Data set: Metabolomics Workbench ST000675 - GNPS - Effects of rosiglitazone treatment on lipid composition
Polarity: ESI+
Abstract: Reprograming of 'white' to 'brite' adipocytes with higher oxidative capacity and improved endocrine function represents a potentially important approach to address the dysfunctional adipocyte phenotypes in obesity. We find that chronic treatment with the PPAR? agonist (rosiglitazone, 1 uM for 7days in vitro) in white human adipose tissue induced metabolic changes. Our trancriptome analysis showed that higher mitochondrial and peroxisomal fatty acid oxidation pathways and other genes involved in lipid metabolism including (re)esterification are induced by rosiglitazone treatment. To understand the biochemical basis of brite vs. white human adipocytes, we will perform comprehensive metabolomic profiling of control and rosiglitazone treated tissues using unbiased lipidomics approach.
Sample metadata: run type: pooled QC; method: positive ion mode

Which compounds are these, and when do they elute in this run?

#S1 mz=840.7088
840.7055 100 C53H94NO6+ (precursor)
519.4410 30 C33H59O4+
823.6813 23 C53H91O6+ (NH3 lost)
545.4565 20 C35H61O4+
543.4411 18 C35H59O4+
547.4719 14 C35H63O4+
595.4714 11 C39H63O4+
597.4874 9 C39H65O4+
599.5021 9 C39H67O4+
569.4566 8 C37H61O4+
Level 3: TG 50:6 | C53H90O6 | [M+NH4]+. tR 572 s.

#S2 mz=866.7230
866.7247 100 C55H96NO6+ (precursor)
593.5141 19 C37H69O5+
849.6973 17 C55H93O6+ (NH3 lost)
545.4568 16 C35H61O4+
569.4564 13 C37H61O4+
571.4715 11 C37H63O4+
547.4722 11 C35H63O4+
573.4890 10 C37H65O4+
595.4724 10 C39H63O4+
551.5029 8 C35H67O4+
Level 3: TG 52:7 | C55H92O6 | [M+NH4]+. tR 576 s.

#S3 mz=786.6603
786.6624 100 C49H88NO6+ (precursor)
489.3954 27 C31H53O4+
491.4119 22 C31H55O4+
599.5055 21 C39H67O4+
769.6352 18 C49H85O6+ (NH3 lost)
597.4903 14 C39H65O4+
487.3808 6 C31H51O4+
571.4715 5 C37H63O4+
515.4121 5 C33H55O4+
573.4901 2 C37H65O4+
Level 3: TG 46:5 | C49H84O6 | [M+NH4]+. tR 546 s.

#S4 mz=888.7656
853.7271 100 C55H97O6+ (H2O + NH3 lost)
888.7618 88 C55H102NO7+ (precursor)
575.5029 39 C37H67O4+
615.4974 23 C39H67O5+
591.4976 21 C37H67O5+
601.5190 18 C39H69O4+
597.4885 15
871.7302 15
589.4820 14 C37H65O5+
571.4713 11 C37H63O4+
Likely formula C55H98O7 ([M+NH4]+, ion C55H102NO7+). Class: Glycerolipids. tR 544 s.

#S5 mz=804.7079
575.5054 100 C37H67O4+
88.1131 40
601.5208 37 C39H69O4+
493.4241 32 C31H57O4+
573.4857 30 C37H65O4+
547.4712 27 C35H63O4+
787.6486 19
521.4562 13 C33H61O4+
549.4841 9
603.5400 8 C39H71O4+
The ion is C50H94NO6+. Class: Glycerolipids. tR 538 s.

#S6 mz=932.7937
932.7919 100 C57H106NO8+ (precursor)
615.4991 49 C39H67O5+
897.7556 40 C57H101O7+ (H2O + NH3 lost)
603.5348 25 C39H71O4+
773.6312 19 C48H85O7+
633.5076 8 C39H69O6+
879.7385 7
491.3749 7 C30H51O5+
915.7681 6 C57H103O8+ (NH3 lost)
617.5144 5 C39H69O5+
Best ion formula, uncertain: C57H106NO8+. tR 526 s.

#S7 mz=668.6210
633.5820 100 C41H77O4+ (H2O + NH3 lost)
369.3378 22 C23H45O3+
668.6166 22 C41H82NO5+ (precursor)
339.2905 20 C21H39O3+
651.5942 4 C41H79O5+ (NH3 lost)
DG 18:1_20:0, C41H78O5, [M+NH4]+; diacylglycerol by its class-specific fragments. tR 533 s.

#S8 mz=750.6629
750.6614 100 C46H88NO6+ (precursor)
477.3947 39 C30H53O4+
575.5035 31 C37H67O4+
453.3946 28 C28H53O4+
451.3785 13 C28H51O4+
577.5178 10 C37H69O4+
491.4108 9 C31H55O4+
549.4847 8
563.5046 6 C36H67O4+
479.4100 6 C30H55O4+
Level 3: TG 43:2 | C46H84O6 | [M+NH4]+. tR 563 s.

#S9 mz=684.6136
411.3486 100 C25H47O4+
684.6156 67 C41H82NO6+ (precursor)
551.5060 61 C35H67O4+
523.4746 17 C33H63O4+
439.3796 16 C27H51O4+
467.4112 11 C29H55O4+
495.4423 7 C31H59O4+
383.3180 3
239.2380 3
Lipid: TG 38:0 (C41H78O6, [M+NH4]+). tR 545 s.

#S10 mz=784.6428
784.6446 100 C49H86NO6+ (precursor)
523.4702 16
597.4855 15
489.3933 14 C31H53O4+
767.6137 12
487.3774 9 C31H51O4+
599.5000 3
495.4453 3
513.3945 3 C33H53O4+
595.4725 2 C39H63O4+
Level 3: TG 46:6 | C49H82O6 | [M+NH4]+. tR 531 s.

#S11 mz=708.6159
409.3318 100 C25H45O4+
575.5040 87 C37H67O4+
435.3475 75 C27H47O4+
708.6130 66 C43H82NO6+ (precursor)
603.5350 64 C39H71O4+
411.3479 58 C25H47O4+
437.3646 15 C27H49O4+
491.4105 10 C31H55O4+
521.4577 9 C33H61O4+
463.3803 7 C29H51O4+
Level 3: TG 40:2 | C43H78O6 | [M+NH4]+. tR 530 s.

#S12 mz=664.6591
646.6487 100 C43H84NO2+ (H2O lost)
278.2850 41 C19H36N+
664.6631 23 C43H86NO3+ (precursor)
628.6364 11
264.2707 8 C18H34N+
296.2957 6 C19H38NO+
407.3159 4
647.5564 4
266.2849 4
629.5193 3
Likely formula C43H85NO3 ([M+H]+, ion C43H86NO3+). Class: Sphingolipids. tR 540 s.

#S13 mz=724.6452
724.6454 100 C44H86NO6+ (precursor)
451.3792 63 C28H51O4+
577.5198 33 C37H69O4+
425.3622 30 C26H49O4+
549.4880 28 C35H65O4+
453.3951 17 C28H53O4+
479.4106 13 C30H55O4+
465.3942 12 C29H53O4+
563.5043 9 C36H67O4+
507.4413 8 C32H59O4+
Lipid: TG 41:1 (C44H82O6, [M+NH4]+). Only the total of carbons and double bonds is known. tR 558 s.

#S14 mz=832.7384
575.5049 100 C37H67O4+
521.4553 94 C33H61O4+
601.5166 34
88.1134 34
815.6746 21
573.4872 19 C37H65O4+
603.5352 18 C39H71O4+
549.4883 18 C35H65O4+
547.4708 10 C35H63O4+
577.5193 6 C37H69O4+
The ion is C52H98NO6+. Class: Glycerolipids. tR 558 s.

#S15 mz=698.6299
698.6299 100 C42H84NO6+ (precursor)
425.3638 49 C26H49O4+
453.3941 38 C28H53O4+
523.4731 29 C33H63O4+
481.4267 26 C30H57O4+
439.3779 23 C27H51O4+
509.4587 20 C32H61O4+
537.4899 9 C34H65O4+
495.4439 8 C31H59O4+
565.5198 8 C36H69O4+
triacylglycerol; TG 39:0; C42H80O6; [M+NH4]+. tR 553 s.

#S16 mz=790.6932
519.4404 100 C33H59O4+
493.4249 95 C31H57O4+
573.4874 84 C37H65O4+
790.6900 68 C49H92NO6+ (precursor)
547.4720 62 C35H63O4+
491.4104 48 C31H55O4+
601.5195 38 C39H69O4+
545.4572 32 C35H61O4+
773.6657 21 C49H89O6+ (NH3 lost)
575.5042 15 C37H67O4+
Lipid: TG 46:3 (C49H88O6, [M+NH4]+). tR 571 s.

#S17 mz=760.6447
760.6466 100 C47H86NO6+ (precursor)
463.3796 25 C29H51O4+
465.3950 21 C29H53O4+
573.4894 19 C37H65O4+
599.5045 16 C39H67O4+
489.3943 15 C31H53O4+
743.6185 14 C47H83O6+ (NH3 lost)
545.4583 8 C35H61O4+
461.3630 7 C29H49O4+
487.3793 7 C31H51O4+
Lipid: TG 44:4 (C47H82O6, [M+NH4]+). tR 540 s.

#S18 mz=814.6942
814.6907 100 C51H92NO6+ (precursor)
517.4256 98 C33H57O4+
519.4415 82 C33H59O4+
597.4884 77 C39H65O4+
797.6656 59 C51H89O6+ (NH3 lost)
599.5035 51 C39H67O4+
543.4419 17 C35H59O4+
571.4728 17 C37H63O4+
515.4114 13 C33H55O4+
779.6555 10 C51H87O5+ (H2O + NH3 lost)
[M+NH4]+ of TG 48:5, C51H88O6 (rule-based lipid annotation). Only the total of carbons and double bonds is known. tR 563 s.

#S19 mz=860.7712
549.4869 100 C35H65O4+
575.5020 31 C37H67O4+
88.1133 28
601.5186 21 C39H69O4+
843.7053 19
603.5345 14 C39H71O4+
577.5150 8
587.4644 4
573.4866 4
547.4696 3
The ion is C54H102NO6+. Class: Glycerolipids. tR 576 s.

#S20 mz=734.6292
734.6309 100 C45H84NO6+ (precursor)
437.3648 28 C27H49O4+
601.5216 25 C39H69O4+
435.3477 21 C27H47O4+
547.4726 16 C35H63O4+
461.3635 16 C29H49O4+
489.3951 10 C31H53O4+
439.3796 8 C27H51O4+
549.4891 8 C35H65O4+
717.6065 8 C45H81O6+ (NH3 lost)
[M+NH4]+ of TG 42:3, C45H80O6 (rule-based lipid annotation). tR 538 s.

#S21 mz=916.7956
617.5151 100 C39H69O5+
916.7940 92 C57H106NO7+ (precursor)
603.5362 49 C39H71O4+
899.7721 33 C57H103O7+ (NH3 lost)
619.5308 18 C39H71O5+
615.5000 15 C39H67O5+
601.5203 13 C39H69O4+
577.5208 9 C37H69O4+
643.5317 5 C41H71O5+
881.7590 4
Likely formula C57H102O7 ([M+NH4]+, ion C57H106NO7+). Class: Glycerolipids. tR 575 s.

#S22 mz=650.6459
632.6347 100 C42H82NO2+ (H2O lost)
264.2689 41 C18H34N+
650.6434 25 C42H84NO3+ (precursor)
614.6266 11 C42H80NO+ (2 H2O lost)
278.2854 8 C19H36N+
252.2688 5 C17H34N+
282.2803 4 C18H36NO+
339.2900 4
602.6209 2
Head-group and chain ions give ceramide: Cer 18:1;O2/24:0, C42H83NO3, [M+H]+. tR 527 s.

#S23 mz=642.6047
607.5656 100 C39H75O4+ (H2O + NH3 lost)
341.3056 34 C21H41O3+
642.6072 21 C39H80NO5+ (precursor)
369.3384 11 C23H45O3+
313.2738 8 C19H37O3+
625.5767 3
[M+NH4]+ of DG 18:0_18:0, C39H76O5 (rule-based lipid annotation). tR 527 s.

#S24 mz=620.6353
620.6346 100 C41H82NO2+ (precursor)
602.6243 38 C41H80NO+ (H2O lost)
266.2849 31 C18H36N+
354.3745 12 C23H48NO+
284.2954 6 C18H38NO+
280.3020 1
The ion is C41H82NO2+. Class: Sphingolipids. tR 523 s.

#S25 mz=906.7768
906.7777 100 C55H104NO8+ (precursor)
577.5212 79 C37H69O4+
615.5001 60
871.7412 40 C55H99O7+ (H2O + NH3 lost)
589.4851 40 C37H65O5+
855.7455 39
599.5047 18
853.7289 16 C55H97O6+ (2 H2O + NH3 lost)
888.7678 15 C55H102NO7+ (H2O lost)
573.4883 12 C37H65O4+
Best ion formula, uncertain: C55H104NO8+. tR 551 s.

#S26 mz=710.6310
437.3618 100 C27H49O4+
577.5179 97 C37H69O4+
411.3465 68 C25H47O4+
710.6273 48 C43H84NO6+ (precursor)
549.4883 23 C35H65O4+
465.3935 23 C29H53O4+
493.4254 16 C31H57O4+
523.4728 16 C33H63O4+
521.4571 15 C33H61O4+
439.3790 14 C27H51O4+
[M+NH4]+ of TG 40:1, C43H80O6 (rule-based lipid annotation). tR 548 s.

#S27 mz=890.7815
855.7421 100 C55H99O6+ (H2O + NH3 lost)
575.5032 33 C37H67O4+
599.5036 29
573.4882 29 C37H65O4+
601.5194 29 C39H69O4+
890.7787 23 C55H104NO7+ (precursor)
873.7547 8 C55H101O7+ (NH3 lost)
837.7330 6 C55H97O5+ (2 H2O + NH3 lost)
577.5181 5 C37H69O4+
603.5333 3
Likely formula C55H100O7 ([M+NH4]+, ion C55H104NO7+). Class: Glycerolipids. tR 547 s.

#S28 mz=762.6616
465.3942 100 C29H53O4+
575.5040 83 C37H67O4+
762.6597 81 C47H88NO6+ (precursor)
489.3947 76 C31H53O4+
463.3794 49 C29H51O4+
491.4106 46 C31H55O4+
547.4734 45 C35H63O4+
517.4265 44 C33H57O4+
601.5201 41 C39H69O4+
545.4578 40 C35H61O4+
[M+NH4]+ of TG 44:3, C47H84O6 (rule-based lipid annotation). tR 555 s.

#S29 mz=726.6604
726.6622 100 C44H88NO6+ (precursor)
453.3960 59 C28H53O4+
509.4575 33 C32H61O4+
481.4263 32 C30H57O4+
467.4103 31 C29H55O4+
537.4884 21 C34H65O4+
551.5045 15 C35H67O4+
523.4717 14 C33H63O4+
495.4437 7 C31H59O4+
439.3784 6 C27H51O4+
Level 3: TG 41:0 | C44H84O6 | [M+NH4]+. tR 573 s.

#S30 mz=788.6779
788.6763 100 C49H90NO6+ (precursor)
491.4108 88 C31H55O4+
493.4267 55 C31H57O4+
599.5057 53 C39H67O4+
489.3956 52 C31H53O4+
771.6522 47 C49H87O6+ (NH3 lost)
601.5212 44 C39H69O4+
517.4268 40 C33H57O4+
573.4902 38 C37H65O4+
571.4747 26 C37H63O4+
[M+NH4]+ of TG 46:4, C49H86O6 (rule-based lipid annotation). tR 561 s.

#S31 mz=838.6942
565.4838 100 C35H65O5+
493.4257 28 C31H57O4+
523.4753 24 C33H63O4+
593.5151 23 C37H69O5+
551.5036 21 C35H67O4+
821.6654 7 C53H89O6+ (NH3 lost)
821.7101 7
621.4929 5 C41H65O4+
519.4430 5 C33H59O4+
491.4128 5 C31H55O4+
Lipid: TG 50:7 (C53H88O6, [M+NH4]+). tR 563 s.

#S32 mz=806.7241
575.5042 100 C37H67O4+
88.1138 32
577.5198 31 C37H69O4+
549.4894 26 C35H65O4+
603.5369 16 C39H71O4+
495.4413 10 C31H59O4+
547.4740 9 C35H63O4+
789.6641 8
521.4595 7 C33H61O4+
533.4186 5
The ion is C50H96NO6+. Class: Glycerolipids. tR 554 s.

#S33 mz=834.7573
521.4572 100 C33H61O4+
561.4516 96
589.4832 76
817.6924 73
563.4675 69 C35H63O5+
617.5128 59
537.4510 56 C33H61O5+
535.4363 55 C33H59O5+
547.4727 41 C35H63O4+
575.5031 41 C37H67O4+
Level 3: TG 49:2 | C52H96O6 | [M+NH4]+. tR 531 s.

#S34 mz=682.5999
409.3316 100 C25H45O4+
549.4886 66 C35H65O4+
577.5197 55 C37H69O4+
682.5972 54 C41H80NO6+ (precursor)
383.3165 43 C23H43O4+
411.3476 34 C25H47O4+
437.3631 15 C27H49O4+
465.3955 6 C29H53O4+
521.4576 4 C33H61O4+
495.4411 4
Lipid: TG 38:1 (C41H76O6, [M+NH4]+). tR 525 s.

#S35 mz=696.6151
696.6157 100 C42H82NO6+ (precursor)
423.3485 49 C26H47O4+
397.3316 28 C24H45O4+
549.4879 22 C35H65O4+
563.5029 21 C36H67O4+
591.5346 17 C38H71O4+
577.5204 17 C37H69O4+
409.3318 15 C25H45O4+
425.3634 14 C26H49O4+
437.3626 11 C27H49O4+
Level 3: TG 39:1 | C42H78O6 | [M+NH4]+. tR 538 s.

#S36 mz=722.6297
722.6302 100 C44H84NO6+ (precursor)
449.3631 30 C28H49O4+
575.5037 26 C37H67O4+
425.3635 24 C26H49O4+
423.3472 14 C26H47O4+
549.4877 12 C35H65O4+
451.3781 8 C28H51O4+
589.5195 8 C38H69O4+
521.4565 5 C33H61O4+
435.3494 5 C27H47O4+
Level 3: TG 41:2 | C44H80O6 | [M+NH4]+. tR 543 s.

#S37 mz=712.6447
439.3787 100 C27H51O4+
523.4728 60 C33H63O4+
467.4103 59 C29H55O4+
712.6443 59 C43H86NO6+ (precursor)
495.4418 50 C31H59O4+
551.5043 30 C35H67O4+
411.3470 6 C25H47O4+
Lipid: TG 40:0 (C43H82O6, [M+NH4]+). tR 565 s.
